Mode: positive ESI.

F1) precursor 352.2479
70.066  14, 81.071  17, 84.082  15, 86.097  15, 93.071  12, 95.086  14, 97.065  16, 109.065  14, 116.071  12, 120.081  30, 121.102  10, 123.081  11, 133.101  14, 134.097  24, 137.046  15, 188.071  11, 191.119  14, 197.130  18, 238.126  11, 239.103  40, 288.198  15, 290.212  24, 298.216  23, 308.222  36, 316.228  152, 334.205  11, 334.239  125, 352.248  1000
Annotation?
Composition C20H34NO4+; not identified further. Confidence 1.00. Retention 626 s.
Annotated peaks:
  352.248 C20H34NO4+ (precursor)
  334.239 C20H32NO3+
  316.228 C20H30NO2+
  308.222 C18H30NO3+
  298.216 C20H28NO+
  290.212 C18H28NO2+
  288.198 C18H26NO2+
  188.071 C11H10NO2+
  134.097 C9H12N+
  133.101 C10H13+
  123.081 C8H11O+
  121.102 C9H13+
  120.081 C8H10N+
  116.071 C5H10NO2+
  109.065 C7H9O+
  97.065 C6H9O+
  95.086 C7H11+
  93.071 C7H9+
  86.097 C5H12N+
  84.082 C5H10N+
  81.071 C6H9+
  70.066 C4H8N+

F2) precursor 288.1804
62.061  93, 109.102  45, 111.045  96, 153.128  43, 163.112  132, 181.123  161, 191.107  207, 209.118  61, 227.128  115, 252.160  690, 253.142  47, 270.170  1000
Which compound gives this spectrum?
C14H26NO5+; most likely C14H25NO5 as [M+H]+. No structure assigned. Confidence 0.96. Retention 633 s.
Annotated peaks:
  270.170 C14H24NO4+
  252.160 C14H22NO3+
  227.128 C12H19O4+
  209.118 C12H17O3+
  191.107 C12H15O2+
  181.123 C11H17O2+
  163.112 C11H15O+
  153.128 C10H17O+
  111.045 C6H7O2+
  109.102 C8H13+
  62.061 C2H8NO+
Possible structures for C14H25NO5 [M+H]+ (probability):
  0.31 O=C(O)CCCCCCCC(=O)CCC(=O)NCCO
  0.69 not listed

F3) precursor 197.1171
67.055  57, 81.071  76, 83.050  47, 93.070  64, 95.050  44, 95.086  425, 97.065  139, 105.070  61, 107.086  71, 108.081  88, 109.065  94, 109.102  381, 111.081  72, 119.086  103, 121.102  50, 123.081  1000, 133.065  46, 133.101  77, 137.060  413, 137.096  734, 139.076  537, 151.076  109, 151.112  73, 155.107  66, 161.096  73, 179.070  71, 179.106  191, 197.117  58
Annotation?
Composition C11H17O3+; not identified further. Confidence 0.99. Retention 632 s.
Annotated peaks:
  197.117 C11H17O3+ (precursor)
  179.106 C11H15O2+
  161.096 C11H13O+
  155.107 C9H15O2+
  151.112 C10H15O+
  151.076 C9H11O2+
  139.076 C8H11O2+
  137.096 C9H13O+
  137.060 C8H9O2+
  133.101 C10H13+
  133.065 C9H9O+
  123.081 C8H11O+
  121.102 C9H13+
  119.086 C9H11+
  111.081 C7H11O+
  109.102 C8H13+
  109.065 C7H9O+
  107.086 C8H11+
  105.070 C8H9+
  97.065 C6H9O+
  95.086 C7H11+
  95.050 C6H7O+
  93.070 C7H9+
  83.050 C5H7O+
  81.071 C6H9+
  67.055 C5H7+

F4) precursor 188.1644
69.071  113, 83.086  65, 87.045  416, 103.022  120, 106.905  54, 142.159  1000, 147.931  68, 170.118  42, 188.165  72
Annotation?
C10H22NO2+; most likely C10H21NO2 as [M+H]+. No structure assigned. Likely class: Carboxylic acids and derivatives. Confidence 0.97. Retention 626 s.
Annotated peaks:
  188.165 C10H22NO2+ (precursor)
  142.159 C9H20N+
  87.045 C4H7O2+
  83.086 C6H11+
  69.071 C5H9+

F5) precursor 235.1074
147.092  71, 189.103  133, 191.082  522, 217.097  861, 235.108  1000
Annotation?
Composition C12H15N2O3+; not identified further. Confidence 1.00. Retention 627 s.
Annotated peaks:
  235.108 C12H15N2O3+ (precursor)
  217.097 C12H13N2O2+
  191.082 C10H11N2O2+
  189.103 C11H13N2O+
  147.092 C9H11N2+

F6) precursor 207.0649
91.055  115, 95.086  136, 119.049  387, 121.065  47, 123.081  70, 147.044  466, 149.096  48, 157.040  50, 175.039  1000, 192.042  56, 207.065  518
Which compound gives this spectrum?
Composition C11H11O4+; not identified further. Likely class: Cinnamic acids and derivatives. Confidence 1.00. Retention 635 s.
Annotated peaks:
  207.065 C11H11O4+ (precursor)
  175.039 C10H7O3+
  147.044 C9H7O2+
  123.081 C8H11O+
  121.065 C8H9O+
  119.049 C8H7O+
  91.055 C7H7+

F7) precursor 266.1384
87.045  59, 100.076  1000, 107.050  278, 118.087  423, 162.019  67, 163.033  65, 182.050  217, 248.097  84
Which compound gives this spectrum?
Composition C14H20NO4+; not identified further. Confidence 1.00. Retention 625 s.
Annotated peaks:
  118.087 C5H12NO2+
  107.050 C7H7O+
  100.076 C5H10NO+
  87.045 C4H7O2+

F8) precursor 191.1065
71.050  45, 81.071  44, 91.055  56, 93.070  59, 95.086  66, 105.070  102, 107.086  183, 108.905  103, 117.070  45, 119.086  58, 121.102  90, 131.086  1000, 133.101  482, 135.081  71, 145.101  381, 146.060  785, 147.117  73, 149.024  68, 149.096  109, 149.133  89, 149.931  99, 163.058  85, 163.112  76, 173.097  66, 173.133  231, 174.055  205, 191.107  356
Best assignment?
Composition C12H15O2+; not identified further. Confidence 0.99. Retention 634 s.
Annotated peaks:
  191.107 C12H15O2+ (precursor)
  173.097 C12H13O+
  163.112 C11H15O+
  149.096 C10H13O+
  147.117 C11H15+
  145.101 C11H13+
  135.081 C9H11O+
  133.101 C10H13+
  131.086 C10H11+
  121.102 C9H13+
  119.086 C9H11+
  117.070 C9H9+
  107.086 C8H11+
  105.070 C8H9+
  95.086 C7H11+
  93.070 C7H9+
  91.055 C7H7+
  81.071 C6H9+
  71.050 C4H7O+

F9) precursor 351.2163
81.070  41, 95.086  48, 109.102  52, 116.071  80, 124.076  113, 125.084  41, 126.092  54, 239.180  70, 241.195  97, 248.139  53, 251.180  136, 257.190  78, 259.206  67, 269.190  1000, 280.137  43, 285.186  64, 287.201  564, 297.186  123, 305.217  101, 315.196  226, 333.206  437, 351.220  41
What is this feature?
Composition C20H31O5+; not identified further. Likely class: Prenol lipids. Confidence 1.00. Retention 637 s.
Annotated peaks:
  351.220 C20H31O5+ (precursor)
  333.206 C20H29O4+
  315.196 C20H27O3+
  297.186 C20H25O2+
  287.201 C19H27O2+
  285.186 C19H25O2+
  269.190 C19H25O+
  259.206 C18H27O+
  257.190 C18H25O+
  251.180 C19H23+
  241.195 C18H25+
  239.180 C18H23+
  109.102 C8H13+
  95.086 C7H11+
  81.070 C6H9+

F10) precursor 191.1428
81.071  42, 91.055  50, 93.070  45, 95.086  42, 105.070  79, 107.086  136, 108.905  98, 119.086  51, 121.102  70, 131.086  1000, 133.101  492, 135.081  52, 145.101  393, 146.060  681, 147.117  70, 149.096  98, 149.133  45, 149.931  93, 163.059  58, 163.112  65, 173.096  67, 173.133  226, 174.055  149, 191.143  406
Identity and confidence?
Composition C13H19O+; not identified further. Confidence 0.97. Retention 636 s.
Annotated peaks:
  191.143 C13H19O+ (precursor)
  173.133 C13H17+
  163.112 C11H15O+
  149.133 C11H17+
  149.096 C10H13O+
  147.117 C11H15+
  145.101 C11H13+
  135.081 C9H11O+
  133.101 C10H13+
  131.086 C10H11+
  121.102 C9H13+
  119.086 C9H11+
  107.086 C8H11+
  105.070 C8H9+
  95.086 C7H11+
  93.070 C7H9+
  91.055 C7H7+
  81.071 C6H9+

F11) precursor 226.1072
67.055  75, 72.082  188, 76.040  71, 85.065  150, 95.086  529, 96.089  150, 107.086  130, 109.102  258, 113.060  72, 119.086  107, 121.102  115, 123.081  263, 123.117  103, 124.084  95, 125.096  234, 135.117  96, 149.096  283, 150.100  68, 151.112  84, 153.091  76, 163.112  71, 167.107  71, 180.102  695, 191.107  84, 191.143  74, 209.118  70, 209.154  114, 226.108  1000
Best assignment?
Ion formula probably C11H16NO4+. Confidence 0.77. Retention 629 s.
Annotated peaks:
  226.108 C11H16NO4+ (precursor)
  180.102 C10H14NO2+
  167.107 C10H15O2+
  153.091 C9H13O2+
  151.112 C10H15O+
  149.096 C10H13O+
  135.117 C10H15+
  125.096 C8H13O+
  123.117 C9H15+
  123.081 C8H11O+
  121.102 C9H13+
  119.086 C9H11+
  113.060 C6H9O2+
  109.102 C8H13+
  107.086 C8H11+
  95.086 C7H11+
  85.065 C5H9O+
  76.040 C2H6NO2+
  72.082 C4H10N+
  67.055 C5H7+

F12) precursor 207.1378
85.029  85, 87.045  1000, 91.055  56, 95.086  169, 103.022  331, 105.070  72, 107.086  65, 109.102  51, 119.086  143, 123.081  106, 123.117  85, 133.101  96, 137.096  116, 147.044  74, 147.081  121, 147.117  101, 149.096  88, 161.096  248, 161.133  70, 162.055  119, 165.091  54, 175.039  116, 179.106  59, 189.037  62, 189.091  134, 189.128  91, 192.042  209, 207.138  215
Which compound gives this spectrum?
Composition C13H19O2+; not identified further. Confidence 0.99. Retention 625 s.
Annotated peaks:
  207.138 C13H19O2+ (precursor)
  189.128 C13H17O+
  165.091 C10H13O2+
  161.133 C12H17+
  161.096 C11H13O+
  149.096 C10H13O+
  147.117 C11H15+
  147.081 C10H11O+
  137.096 C9H13O+
  133.101 C10H13+
  123.117 C9H15+
  123.081 C8H11O+
  119.086 C9H11+
  109.102 C8H13+
  107.086 C8H11+
  105.070 C8H9+
  95.086 C7H11+
  91.055 C7H7+
  87.045 C4H7O2+
  85.029 C4H5O2+

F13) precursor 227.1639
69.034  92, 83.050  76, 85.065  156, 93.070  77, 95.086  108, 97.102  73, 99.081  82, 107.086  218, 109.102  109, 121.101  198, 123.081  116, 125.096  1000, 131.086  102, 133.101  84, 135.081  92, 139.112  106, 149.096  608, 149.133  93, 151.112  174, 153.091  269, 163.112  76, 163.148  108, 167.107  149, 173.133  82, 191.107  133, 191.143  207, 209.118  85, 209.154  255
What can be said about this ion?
C13H23O3+; most likely C13H22O3 as [M+H]+. No structure assigned. Confidence 0.96. Retention 629 s.
Annotated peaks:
  209.154 C13H21O2+
  191.143 C13H19O+
  173.133 C13H17+
  167.107 C10H15O2+
  163.148 C12H19+
  163.112 C11H15O+
  153.091 C9H13O2+
  151.112 C10H15O+
  149.133 C11H17+
  149.096 C10H13O+
  139.112 C9H15O+
  133.101 C10H13+
  131.086 C10H11+
  125.096 C8H13O+
  123.081 C8H11O+
  121.101 C9H13+
  109.102 C8H13+
  107.086 C8H11+
  99.081 C6H11O+
  97.102 C7H13+
  95.086 C7H11+
  93.070 C7H9+
  85.065 C5H9O+
  83.050 C5H7O+
  69.034 C4H5O+

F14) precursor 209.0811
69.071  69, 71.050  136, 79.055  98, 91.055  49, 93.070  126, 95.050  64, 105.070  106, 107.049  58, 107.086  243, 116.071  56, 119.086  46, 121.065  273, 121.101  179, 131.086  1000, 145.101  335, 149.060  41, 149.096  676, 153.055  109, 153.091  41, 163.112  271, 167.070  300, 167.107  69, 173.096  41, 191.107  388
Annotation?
Composition C11H13O4+; not identified further. Confidence 1.00. Retention 633 s.
Annotated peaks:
  167.070 C9H11O3+
  153.091 C9H13O2+
  153.055 C8H9O3+
  149.060 C9H9O2+
  131.086 C10H11+
  121.101 C9H13+
  121.065 C8H9O+
  119.086 C9H11+
  107.086 C8H11+
  107.049 C7H7O+
  105.070 C8H9+
  95.050 C6H7O+
  93.070 C7H9+
  91.055 C7H7+
  79.055 C6H7+
  71.050 C4H7O+
  69.071 C5H9+

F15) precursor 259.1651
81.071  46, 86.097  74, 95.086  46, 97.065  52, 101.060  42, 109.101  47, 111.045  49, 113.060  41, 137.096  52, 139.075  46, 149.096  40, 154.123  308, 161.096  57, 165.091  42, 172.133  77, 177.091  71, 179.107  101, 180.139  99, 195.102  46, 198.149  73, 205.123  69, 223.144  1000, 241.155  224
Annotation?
C12H23N2O4+; most likely C12H22N2O4 as [M+H]+. No structure assigned. Likely class: Fatty Acyls. Confidence 0.86. Retention 628 s.
Annotated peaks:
  241.155 C12H21N2O3+
  223.144 C12H19N2O2+
  198.149 C11H20NO2+
  195.102 C11H15O3+
  180.139 C11H18NO+
  179.107 C11H15O2+
  177.091 C11H13O2+
  172.133 C9H18NO2+
  165.091 C10H13O2+
  161.096 C11H13O+
  154.123 C9H16NO+
  149.096 C10H13O+
  139.075 C8H11O2+
  137.096 C9H13O+
  113.060 C6H9O2+
  111.045 C6H7O2+
  109.101 C8H13+
  101.060 C5H9O2+
  97.065 C6H9O+
  95.086 C7H11+
  86.097 C5H12N+
  81.071 C6H9+

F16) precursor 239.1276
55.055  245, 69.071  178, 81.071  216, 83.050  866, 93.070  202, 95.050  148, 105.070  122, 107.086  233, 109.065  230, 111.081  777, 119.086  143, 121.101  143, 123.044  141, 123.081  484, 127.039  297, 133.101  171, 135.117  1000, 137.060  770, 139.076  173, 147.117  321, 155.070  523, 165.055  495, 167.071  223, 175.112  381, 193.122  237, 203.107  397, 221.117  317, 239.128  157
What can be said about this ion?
Ion formula probably C13H19O4+. Confidence 0.81. Retention 630 s.
Annotated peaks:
  239.128 C13H19O4+ (precursor)
  203.107 C13H15O2+
  193.122 C12H17O2+
  175.112 C12H15O+
  167.071 C9H11O3+
  165.055 C9H9O3+
  155.070 C8H11O3+
  147.117 C11H15+
  139.076 C8H11O2+
  137.060 C8H9O2+
  135.117 C10H15+
  133.101 C10H13+
  127.039 C6H7O3+
  123.081 C8H11O+
  123.044 C7H7O2+
  121.101 C9H13+
  119.086 C9H11+
  111.081 C7H11O+
  109.065 C7H9O+
  107.086 C8H11+
  105.070 C8H9+
  95.050 C6H7O+
  93.070 C7H9+
  83.050 C5H7O+
  81.071 C6H9+
  69.071 C5H9+
  55.055 C4H7+

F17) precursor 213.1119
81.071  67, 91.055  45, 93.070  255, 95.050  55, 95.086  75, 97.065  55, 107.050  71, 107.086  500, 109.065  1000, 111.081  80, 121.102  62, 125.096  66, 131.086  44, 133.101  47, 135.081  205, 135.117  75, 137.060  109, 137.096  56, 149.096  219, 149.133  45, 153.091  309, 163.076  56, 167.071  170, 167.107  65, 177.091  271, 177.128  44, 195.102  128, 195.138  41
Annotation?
Composition C11H17O4+; not identified further. Confidence 1.00. Retention 627 s.
Annotated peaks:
  195.102 C11H15O3+
  177.091 C11H13O2+
  167.107 C10H15O2+
  167.071 C9H11O3+
  163.076 C10H11O2+
  153.091 C9H13O2+
  149.096 C10H13O+
  137.096 C9H13O+
  137.060 C8H9O2+
  135.117 C10H15+
  135.081 C9H11O+
  133.101 C10H13+
  131.086 C10H11+
  125.096 C8H13O+
  121.102 C9H13+
  111.081 C7H11O+
  109.065 C7H9O+
  107.086 C8H11+
  107.050 C7H7O+
  97.065 C6H9O+
  95.086 C7H11+
  95.050 C6H7O+
  93.070 C7H9+
  91.055 C7H7+
  81.071 C6H9+

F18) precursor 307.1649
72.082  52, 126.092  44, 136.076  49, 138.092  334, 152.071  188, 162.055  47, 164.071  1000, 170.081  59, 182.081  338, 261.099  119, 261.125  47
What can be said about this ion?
Composition C16H23N2O4+; not identified further. Confidence 0.99. Retention 627 s.
Annotated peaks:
  261.125 C14H17N2O3+
  182.081 C9H12NO3+
  170.081 C8H12NO3+
  164.071 C9H10NO2+
  162.055 C9H8NO2+
  152.071 C8H10NO2+
  138.092 C8H12NO+
  136.076 C8H10NO+
  126.092 C7H12NO+
  72.082 C4H10N+

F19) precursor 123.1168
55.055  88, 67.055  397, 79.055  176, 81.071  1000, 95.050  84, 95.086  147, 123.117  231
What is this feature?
Composition C9H15+; not identified further. May be an in-source fragment. Confidence 1.00. Retention 634 s.
Annotated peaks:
  123.117 C9H15+ (precursor)
  95.086 C7H11+
  81.071 C6H9+
  79.055 C6H7+
  67.055 C5H7+
  55.055 C4H7+

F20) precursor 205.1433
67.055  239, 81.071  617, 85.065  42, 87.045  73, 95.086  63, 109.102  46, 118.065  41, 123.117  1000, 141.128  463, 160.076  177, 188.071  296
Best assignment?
C10H21O4+; most likely C10H20O4 as [M+H]+. No structure assigned. Confidence 0.98. Retention 636 s.
Annotated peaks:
  141.128 C9H17O+
  123.117 C9H15+
  109.102 C8H13+
  95.086 C7H11+
  87.045 C4H7O2+
  85.065 C5H9O+
  81.071 C6H9+
  67.055 C5H7+
Possible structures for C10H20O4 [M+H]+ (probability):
  0.15 2,10-dihydroxydecanoic acid, O=C(O)C(O)CCCCCCCCO
  0.85 not listed

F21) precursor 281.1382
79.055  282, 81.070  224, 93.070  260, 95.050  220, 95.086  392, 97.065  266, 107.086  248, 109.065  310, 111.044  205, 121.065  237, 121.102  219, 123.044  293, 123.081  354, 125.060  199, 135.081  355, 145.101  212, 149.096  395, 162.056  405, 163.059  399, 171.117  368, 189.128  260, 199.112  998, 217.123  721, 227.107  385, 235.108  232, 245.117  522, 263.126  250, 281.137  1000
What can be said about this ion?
No confident match or formula. Retention 634 s.

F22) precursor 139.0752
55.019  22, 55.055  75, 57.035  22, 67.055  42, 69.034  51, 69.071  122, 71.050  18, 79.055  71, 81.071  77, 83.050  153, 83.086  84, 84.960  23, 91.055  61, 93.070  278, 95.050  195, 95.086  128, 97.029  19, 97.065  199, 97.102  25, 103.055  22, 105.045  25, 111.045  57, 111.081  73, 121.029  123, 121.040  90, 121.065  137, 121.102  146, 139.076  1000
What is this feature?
Composition C8H11O2+; not identified further. Confidence 1.00. Retention 631 s.
Annotated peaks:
  139.076 C8H11O2+ (precursor)
  121.065 C8H9O+
  111.081 C7H11O+
  111.045 C6H7O2+
  103.055 C8H7+
  97.065 C6H9O+
  97.029 C5H5O2+
  95.086 C7H11+
  95.050 C6H7O+
  93.070 C7H9+
  91.055 C7H7+
  83.086 C6H11+
  83.050 C5H7O+
  81.071 C6H9+
  79.055 C6H7+
  71.050 C4H7O+
  69.071 C5H9+
  69.034 C4H5O+
  67.055 C5H7+
  57.035 C3H5O+
  55.055 C4H7+
  55.019 C3H3O+

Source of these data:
Organism: Mus musculus
Mass spectrometer: Q-Exactive
Study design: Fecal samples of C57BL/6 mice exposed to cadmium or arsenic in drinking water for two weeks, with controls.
Time: 2 weeks exposure
Material: feces
Strain: C57BL/6
Method: nanoLC Q-Exactive positive DDA
Medium: drinking water
Project: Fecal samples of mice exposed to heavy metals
